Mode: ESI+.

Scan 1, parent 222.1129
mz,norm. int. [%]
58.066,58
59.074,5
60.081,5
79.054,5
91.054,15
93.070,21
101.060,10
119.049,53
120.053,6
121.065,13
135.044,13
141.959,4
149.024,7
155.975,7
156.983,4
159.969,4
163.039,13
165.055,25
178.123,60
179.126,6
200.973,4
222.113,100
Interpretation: Composition C12H16NO3+; not identified further. RT = 1.8 min.
Peak assignments: 58.066 C3H8N+ (loss of C9H8O3); 60.081 C3H10N+ (loss of C9H6O3); 79.054 C6H7+ (loss of C6H9NO3); 91.054 C7H7+ (loss of C5H9NO3); 93.070 C7H9+ (loss of C5H7NO3); 101.060 C5H9O2+ (loss of C7H7NO); 119.049 C8H7O+ (loss of C4H9NO2); 121.065 C8H9O+ (loss of C4H7NO2); 135.044 C8H7O2+ (loss of C4H9NO); 149.024 C8H5O3+ (loss of C4H11N); 163.039 C9H7O3+ (loss of C3H9N); 165.055 C9H9O3+ (loss of C3H7N); 178.123 C11H16NO+ (loss of CO2); 222.113 C12H16NO3+ precursor

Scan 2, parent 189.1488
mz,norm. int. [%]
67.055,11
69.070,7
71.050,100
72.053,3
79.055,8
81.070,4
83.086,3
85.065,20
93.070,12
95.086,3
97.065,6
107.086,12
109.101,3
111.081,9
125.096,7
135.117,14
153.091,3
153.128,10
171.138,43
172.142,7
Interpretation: Likely formula C10H20O3 ([M+H]+, ion C10H21O3+). RT = 2.2 min.
Peak assignments: 67.055 C5H7+ (loss of C5H14O3); 69.070 C5H9+ (loss of C5H12O3); 71.050 C4H7O+ (loss of C6H14O2); 79.055 C6H7+ (loss of C4H14O3); 85.065 C5H9O+ (loss of C5H12O2); 93.070 C7H9+ (loss of C3H12O3); 97.065 C6H9O+ (loss of C4H12O2); 107.086 C8H11+ (loss of C2H10O3); 111.081 C7H11O+ (loss of C3H10O2); 125.096 C8H13O+ (loss of C2H8O2); 135.117 C10H15+ (loss of 3 H2O); 153.128 C10H17O+ (loss of 2 H2O); 171.138 C10H19O2+ (loss of H2O)
Ranked candidates for C10H20O3 [M+H]+: 10-Hydroxydecanoic acid, O=C(O)CCCCCCCCCO: 0.06; 2,6-Dimethyl-7-octene-2,3,6-triol, C=CC(C)(O)CCC(O)C(C)(C)O: 0.04; other: 0.90

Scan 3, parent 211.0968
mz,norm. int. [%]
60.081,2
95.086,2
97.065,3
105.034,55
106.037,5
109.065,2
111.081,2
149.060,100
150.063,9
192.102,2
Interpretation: Likely formula C11H14O4 ([M+H]+, ion C11H15O4+). RT = 2.3 min.
Peak assignments: 105.034 C7H5O+ (loss of C4H10O3); 149.060 C9H9O2+ (loss of C2H6O2)
Ranked candidates for C11H14O4 [M+H]+: 2-(2-Hydroxyethoxy)ethyl benzoate, O=C(OCCOCCO)c1ccccc1: 0.56; other: 0.44

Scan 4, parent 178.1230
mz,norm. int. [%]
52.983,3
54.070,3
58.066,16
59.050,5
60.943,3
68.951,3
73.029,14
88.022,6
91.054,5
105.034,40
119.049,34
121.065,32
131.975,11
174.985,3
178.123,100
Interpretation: Composition C11H16NO+; not identified further. RT = 1.9 min.
Peak assignments: 58.066 C3H8N+ (loss of C8H8O); 59.050 C3H7O+ (loss of C8H9N); 91.054 C7H7+ (loss of C4H9NO); 105.034 C7H5O+ (loss of C4H11N); 119.049 C8H7O+ (loss of C3H9N); 121.065 C8H9O+ (loss of C3H7N); 178.123 C11H16NO+ precursor
Ranked candidates: trimethyl(phenacyl)azanium, C[N+](C)(C)CC(=O)c1ccccc1 as [M]+: 0.30; Rebemide, CCN(CC)C(=O)c1ccccc1 as [M+H]+: 0.12; other: 0.58

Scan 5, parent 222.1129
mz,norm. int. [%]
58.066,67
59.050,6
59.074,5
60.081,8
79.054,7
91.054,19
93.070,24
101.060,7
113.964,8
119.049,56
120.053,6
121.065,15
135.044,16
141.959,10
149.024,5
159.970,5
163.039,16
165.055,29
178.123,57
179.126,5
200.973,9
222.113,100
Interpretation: Composition C12H16NO3+; not identified further. RT = 2.0 min.
Peak assignments: 58.066 C3H8N+ (loss of C9H8O3); 59.050 C3H7O+ (loss of C9H9NO2); 60.081 C3H10N+ (loss of C9H6O3); 79.054 C6H7+ (loss of C6H9NO3); 91.054 C7H7+ (loss of C5H9NO3); 93.070 C7H9+ (loss of C5H7NO3); 101.060 C5H9O2+ (loss of C7H7NO); 119.049 C8H7O+ (loss of C4H9NO2); 121.065 C8H9O+ (loss of C4H7NO2); 135.044 C8H7O2+ (loss of C4H9NO); 149.024 C8H5O3+ (loss of C4H11N); 163.039 C9H7O3+ (loss of C3H9N); 165.055 C9H9O3+ (loss of C3H7N); 178.123 C11H16NO+ (loss of CO2); 222.113 C12H16NO3+ precursor

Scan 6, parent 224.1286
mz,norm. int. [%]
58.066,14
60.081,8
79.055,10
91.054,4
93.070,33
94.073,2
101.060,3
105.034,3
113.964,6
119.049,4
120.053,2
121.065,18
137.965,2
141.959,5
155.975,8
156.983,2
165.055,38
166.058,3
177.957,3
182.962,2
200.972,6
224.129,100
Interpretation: Composition C12H18NO3+; not identified further. RT = 1.8 min.
Peak assignments: 58.066 C3H8N+ (loss of C9H10O3); 60.081 C3H10N+ (loss of C9H8O3); 79.055 C6H7+ (loss of C6H11NO3); 91.054 C7H7+ (loss of C5H11NO3); 93.070 C7H9+ (loss of C5H9NO3); 101.060 C5H9O2+ (loss of C7H9NO); 105.034 C7H5O+ (loss of C5H13NO2); 119.049 C8H7O+ (loss of C4H11NO2); 121.065 C8H9O+ (loss of C4H9NO2); 165.055 C9H9O3+ (loss of C3H9N); 224.129 C12H18NO3+ precursor

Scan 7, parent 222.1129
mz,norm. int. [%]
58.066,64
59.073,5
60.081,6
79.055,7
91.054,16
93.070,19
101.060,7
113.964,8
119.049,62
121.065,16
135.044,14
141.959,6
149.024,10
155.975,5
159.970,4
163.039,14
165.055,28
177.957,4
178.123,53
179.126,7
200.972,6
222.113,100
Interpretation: Composition C12H16NO3+; not identified further. RT = 2.2 min.
Peak assignments: 58.066 C3H8N+ (loss of C9H8O3); 60.081 C3H10N+ (loss of C9H6O3); 79.055 C6H7+ (loss of C6H9NO3); 91.054 C7H7+ (loss of C5H9NO3); 93.070 C7H9+ (loss of C5H7NO3); 101.060 C5H9O2+ (loss of C7H7NO); 119.049 C8H7O+ (loss of C4H9NO2); 121.065 C8H9O+ (loss of C4H7NO2); 135.044 C8H7O2+ (loss of C4H9NO); 149.024 C8H5O3+ (loss of C4H11N); 163.039 C9H7O3+ (loss of C3H9N); 165.055 C9H9O3+ (loss of C3H7N); 178.123 C11H16NO+ (loss of CO2); 222.113 C12H16NO3+ precursor

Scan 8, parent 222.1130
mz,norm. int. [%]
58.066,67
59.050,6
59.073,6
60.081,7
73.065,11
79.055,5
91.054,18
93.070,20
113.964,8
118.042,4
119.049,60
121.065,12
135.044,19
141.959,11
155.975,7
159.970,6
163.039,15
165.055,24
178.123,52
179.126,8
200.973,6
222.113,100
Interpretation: Composition C12H16NO3+; not identified further. RT = 2.6 min.
Peak assignments: 58.066 C3H8N+ (loss of C9H8O3); 59.050 C3H7O+ (loss of C9H9NO2); 60.081 C3H10N+ (loss of C9H6O3); 73.065 C4H9O+ (loss of C8H7NO2); 79.055 C6H7+ (loss of C6H9NO3); 91.054 C7H7+ (loss of C5H9NO3); 93.070 C7H9+ (loss of C5H7NO3); 119.049 C8H7O+ (loss of C4H9NO2); 121.065 C8H9O+ (loss of C4H7NO2); 135.044 C8H7O2+ (loss of C4H9NO); 163.039 C9H7O3+ (loss of C3H9N); 165.055 C9H9O3+ (loss of C3H7N); 178.123 C11H16NO+ (loss of CO2); 222.113 C12H16NO3+ precursor

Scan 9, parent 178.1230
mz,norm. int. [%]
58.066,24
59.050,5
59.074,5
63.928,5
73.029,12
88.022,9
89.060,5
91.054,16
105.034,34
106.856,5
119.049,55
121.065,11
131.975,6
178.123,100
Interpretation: Composition C11H16NO+; not identified further. RT = 2.5 min.
Peak assignments: 58.066 C3H8N+ (loss of C8H8O); 59.050 C3H7O+ (loss of C8H9N); 91.054 C7H7+ (loss of C4H9NO); 105.034 C7H5O+ (loss of C4H11N); 119.049 C8H7O+ (loss of C3H9N); 121.065 C8H9O+ (loss of C3H7N); 178.123 C11H16NO+ precursor
Ranked candidates: trimethyl(phenacyl)azanium, C[N+](C)(C)CC(=O)c1ccccc1 as [M]+: 0.30; Rebemide, CCN(CC)C(=O)c1ccccc1 as [M+H]+: 0.12; other: 0.58

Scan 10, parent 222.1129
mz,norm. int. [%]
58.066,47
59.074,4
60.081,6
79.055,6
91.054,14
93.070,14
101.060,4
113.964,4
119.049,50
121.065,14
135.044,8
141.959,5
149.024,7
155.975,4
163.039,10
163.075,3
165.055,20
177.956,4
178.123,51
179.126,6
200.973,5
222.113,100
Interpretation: Composition C12H16NO3+; not identified further. RT = 2.4 min.
Peak assignments: 58.066 C3H8N+ (loss of C9H8O3); 60.081 C3H10N+ (loss of C9H6O3); 79.055 C6H7+ (loss of C6H9NO3); 91.054 C7H7+ (loss of C5H9NO3); 93.070 C7H9+ (loss of C5H7NO3); 101.060 C5H9O2+ (loss of C7H7NO); 119.049 C8H7O+ (loss of C4H9NO2); 121.065 C8H9O+ (loss of C4H7NO2); 135.044 C8H7O2+ (loss of C4H9NO); 149.024 C8H5O3+ (loss of C4H11N); 163.039 C9H7O3+ (loss of C3H9N); 163.075 C10H11O2+ (loss of C2H5NO); 165.055 C9H9O3+ (loss of C3H7N); 178.123 C11H16NO+ (loss of CO2); 222.113 C12H16NO3+ precursor

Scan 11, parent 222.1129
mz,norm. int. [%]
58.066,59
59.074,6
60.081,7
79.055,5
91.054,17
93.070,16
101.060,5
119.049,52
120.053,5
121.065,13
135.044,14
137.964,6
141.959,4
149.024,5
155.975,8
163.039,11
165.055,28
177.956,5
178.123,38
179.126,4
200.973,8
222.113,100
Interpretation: Composition C12H16NO3+; not identified further. RT = 1.6 min.
Peak assignments: 58.066 C3H8N+ (loss of C9H8O3); 60.081 C3H10N+ (loss of C9H6O3); 79.055 C6H7+ (loss of C6H9NO3); 91.054 C7H7+ (loss of C5H9NO3); 93.070 C7H9+ (loss of C5H7NO3); 101.060 C5H9O2+ (loss of C7H7NO); 119.049 C8H7O+ (loss of C4H9NO2); 121.065 C8H9O+ (loss of C4H7NO2); 135.044 C8H7O2+ (loss of C4H9NO); 149.024 C8H5O3+ (loss of C4H11N); 163.039 C9H7O3+ (loss of C3H9N); 165.055 C9H9O3+ (loss of C3H7N); 178.123 C11H16NO+ (loss of CO2); 222.113 C12H16NO3+ precursor

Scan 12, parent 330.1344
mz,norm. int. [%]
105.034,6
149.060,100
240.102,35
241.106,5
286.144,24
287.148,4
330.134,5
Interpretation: Ion formula probably C18H20NO5+. RT = 2.4 min.
Peak assignments: 105.034 C7H5O+; 149.060 C9H9O2+ (loss of C9H11NO3); 240.102 C15H14NO2+ (loss of C3H6O3); 286.144 C17H20NO3+ (loss of CO2); 330.134 C18H20NO5+ precursor

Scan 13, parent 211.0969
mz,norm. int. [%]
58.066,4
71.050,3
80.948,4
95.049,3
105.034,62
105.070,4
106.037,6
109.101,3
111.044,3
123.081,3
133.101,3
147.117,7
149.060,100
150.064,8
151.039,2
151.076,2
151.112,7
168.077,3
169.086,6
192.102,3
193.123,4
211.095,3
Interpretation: Likely formula C11H14O4 ([M+H]+, ion C11H15O4+). RT = 2.6 min.
Peak assignments: 105.034 C7H5O+ (loss of C4H10O3); 149.060 C9H9O2+ (loss of C2H6O2); 169.086 C9H13O3+ (loss of C2H2O); 211.095 C11H15O4+ precursor
Ranked candidates for C11H14O4 [M+H]+: 2-(2-Hydroxyethoxy)ethyl benzoate, O=C(OCCOCCO)c1ccccc1: 0.55; other: 0.45

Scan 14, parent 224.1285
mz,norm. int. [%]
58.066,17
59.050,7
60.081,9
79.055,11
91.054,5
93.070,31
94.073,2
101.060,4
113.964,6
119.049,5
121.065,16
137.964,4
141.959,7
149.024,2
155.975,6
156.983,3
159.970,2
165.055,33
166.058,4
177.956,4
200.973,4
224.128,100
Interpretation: Composition C12H18NO3+; not identified further. RT = 2.0 min.
Peak assignments: 58.066 C3H8N+ (loss of C9H10O3); 59.050 C3H7O+ (loss of C9H11NO2); 60.081 C3H10N+ (loss of C9H8O3); 79.055 C6H7+ (loss of C6H11NO3); 91.054 C7H7+ (loss of C5H11NO3); 93.070 C7H9+ (loss of C5H9NO3); 101.060 C5H9O2+ (loss of C7H9NO); 119.049 C8H7O+ (loss of C4H11NO2); 121.065 C8H9O+ (loss of C4H9NO2); 165.055 C9H9O3+ (loss of C3H9N); 224.128 C12H18NO3+ precursor

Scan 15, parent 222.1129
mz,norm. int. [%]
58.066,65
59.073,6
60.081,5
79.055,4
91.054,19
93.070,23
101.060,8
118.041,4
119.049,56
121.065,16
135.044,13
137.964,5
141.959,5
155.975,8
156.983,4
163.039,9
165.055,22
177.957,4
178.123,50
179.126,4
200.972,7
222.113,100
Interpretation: Composition C12H16NO3+; not identified further. RT = 1.5 min.
Peak assignments: 58.066 C3H8N+ (loss of C9H8O3); 60.081 C3H10N+ (loss of C9H6O3); 79.055 C6H7+ (loss of C6H9NO3); 91.054 C7H7+ (loss of C5H9NO3); 93.070 C7H9+ (loss of C5H7NO3); 101.060 C5H9O2+ (loss of C7H7NO); 119.049 C8H7O+ (loss of C4H9NO2); 121.065 C8H9O+ (loss of C4H7NO2); 135.044 C8H7O2+ (loss of C4H9NO); 163.039 C9H7O3+ (loss of C3H9N); 165.055 C9H9O3+ (loss of C3H7N); 178.123 C11H16NO+ (loss of CO2); 222.113 C12H16NO3+ precursor

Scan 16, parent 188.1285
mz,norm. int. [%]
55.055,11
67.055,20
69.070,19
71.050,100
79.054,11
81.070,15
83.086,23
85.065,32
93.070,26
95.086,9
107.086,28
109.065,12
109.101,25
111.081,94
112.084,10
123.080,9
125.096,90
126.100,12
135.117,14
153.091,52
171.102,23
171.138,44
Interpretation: Likely formula C9H14O3 ([M+NH4]+, ion C9H18NO3+). RT = 2.4 min.
Peak assignments: 55.055 C4H7+ (loss of C5H11NO3); 67.055 C5H7+ (loss of C4H11NO3); 69.070 C5H9+ (loss of C4H9NO3); 71.050 C4H7O+ (loss of C5H11NO2); 79.054 C6H7+ (loss of C3H11NO3); 81.070 C6H9+ (loss of C3H9NO3); 83.086 C6H11+ (loss of C3H7NO3); 85.065 C5H9O+ (loss of C4H9NO2); 93.070 C7H9+ (loss of C2H9NO3); 95.086 C7H11+ (loss of C2H7NO3); 107.086 C8H11+ (loss of CH7NO3); 109.065 C7H9O+ (loss of C2H9NO2); 109.101 C8H13+ (loss of CH5NO3); 111.081 C7H11O+ (loss of C2H7NO2); 123.080 C8H11O+ (loss of CH7NO2); 125.096 C8H13O+ (loss of CH5NO2); 153.091 C9H13O2+ (loss of H2O + NH3); 171.102 C9H15O3+ (loss of NH3)

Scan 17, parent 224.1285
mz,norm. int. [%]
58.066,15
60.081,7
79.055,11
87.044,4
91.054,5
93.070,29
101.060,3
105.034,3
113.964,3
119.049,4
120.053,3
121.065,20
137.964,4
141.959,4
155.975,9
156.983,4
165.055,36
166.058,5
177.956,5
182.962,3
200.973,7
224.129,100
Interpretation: Composition C12H18NO3+; not identified further. RT = 1.3 min.
Peak assignments: 58.066 C3H8N+ (loss of C9H10O3); 60.081 C3H10N+ (loss of C9H8O3); 79.055 C6H7+ (loss of C6H11NO3); 87.044 C4H7O2+ (loss of C8H11NO); 91.054 C7H7+ (loss of C5H11NO3); 93.070 C7H9+ (loss of C5H9NO3); 101.060 C5H9O2+ (loss of C7H9NO); 105.034 C7H5O+ (loss of C5H13NO2); 119.049 C8H7O+ (loss of C4H11NO2); 121.065 C8H9O+ (loss of C4H9NO2); 165.055 C9H9O3+ (loss of C3H9N); 224.129 C12H18NO3+ precursor

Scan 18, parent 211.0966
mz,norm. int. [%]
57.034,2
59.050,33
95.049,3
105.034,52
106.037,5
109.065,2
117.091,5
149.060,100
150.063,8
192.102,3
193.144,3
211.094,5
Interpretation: Likely formula C11H14O4 ([M+H]+, ion C11H15O4+). RT = 2.1 min.
Peak assignments: 59.050 C3H7O+ (loss of C8H8O3); 105.034 C7H5O+ (loss of C4H10O3); 149.060 C9H9O2+ (loss of C2H6O2); 211.094 C11H15O4+ precursor
Ranked candidates for C11H14O4 [M+H]+: 2-(2-Hydroxyethoxy)ethyl benzoate, O=C(OCCOCCO)c1ccccc1: 0.56; other: 0.44

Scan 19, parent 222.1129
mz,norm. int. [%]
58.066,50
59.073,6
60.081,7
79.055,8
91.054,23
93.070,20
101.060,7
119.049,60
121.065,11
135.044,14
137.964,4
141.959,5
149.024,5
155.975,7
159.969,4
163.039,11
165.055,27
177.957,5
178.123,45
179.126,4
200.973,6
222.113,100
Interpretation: Composition C12H16NO3+; not identified further. RT = 1.3 min.
Peak assignments: 58.066 C3H8N+ (loss of C9H8O3); 60.081 C3H10N+ (loss of C9H6O3); 79.055 C6H7+ (loss of C6H9NO3); 91.054 C7H7+ (loss of C5H9NO3); 93.070 C7H9+ (loss of C5H7NO3); 101.060 C5H9O2+ (loss of C7H7NO); 119.049 C8H7O+ (loss of C4H9NO2); 121.065 C8H9O+ (loss of C4H7NO2); 135.044 C8H7O2+ (loss of C4H9NO); 149.024 C8H5O3+ (loss of C4H11N); 163.039 C9H7O3+ (loss of C3H9N); 165.055 C9H9O3+ (loss of C3H7N); 178.123 C11H16NO+ (loss of CO2); 222.113 C12H16NO3+ precursor

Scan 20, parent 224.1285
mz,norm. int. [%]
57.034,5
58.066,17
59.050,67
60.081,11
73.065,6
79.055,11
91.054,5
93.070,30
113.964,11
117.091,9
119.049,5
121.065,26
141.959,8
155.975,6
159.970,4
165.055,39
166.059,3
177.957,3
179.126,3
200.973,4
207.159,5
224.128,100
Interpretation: Composition C12H18NO3+; not identified further. RT = 2.6 min.
Peak assignments: 57.034 C3H5O+ (loss of C9H13NO2); 58.066 C3H8N+ (loss of C9H10O3); 59.050 C3H7O+ (loss of C9H11NO2); 60.081 C3H10N+ (loss of C9H8O3); 73.065 C4H9O+ (loss of C8H9NO2); 79.055 C6H7+ (loss of C6H11NO3); 91.054 C7H7+ (loss of C5H11NO3); 93.070 C7H9+ (loss of C5H9NO3); 117.091 C6H13O2+ (loss of C6H5NO); 119.049 C8H7O+ (loss of C4H11NO2); 121.065 C8H9O+ (loss of C4H9NO2); 165.055 C9H9O3+ (loss of C3H9N); 224.128 C12H18NO3+ precursor

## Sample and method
Instrument: Q Exactive
Preparation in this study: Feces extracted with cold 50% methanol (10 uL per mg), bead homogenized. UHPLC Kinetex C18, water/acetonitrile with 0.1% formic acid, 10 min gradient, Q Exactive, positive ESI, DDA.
Method: C18 positive mode DDA Q Exactive
Run type: pooled QC
Project: Maternal Infant Mouse Antibiotics
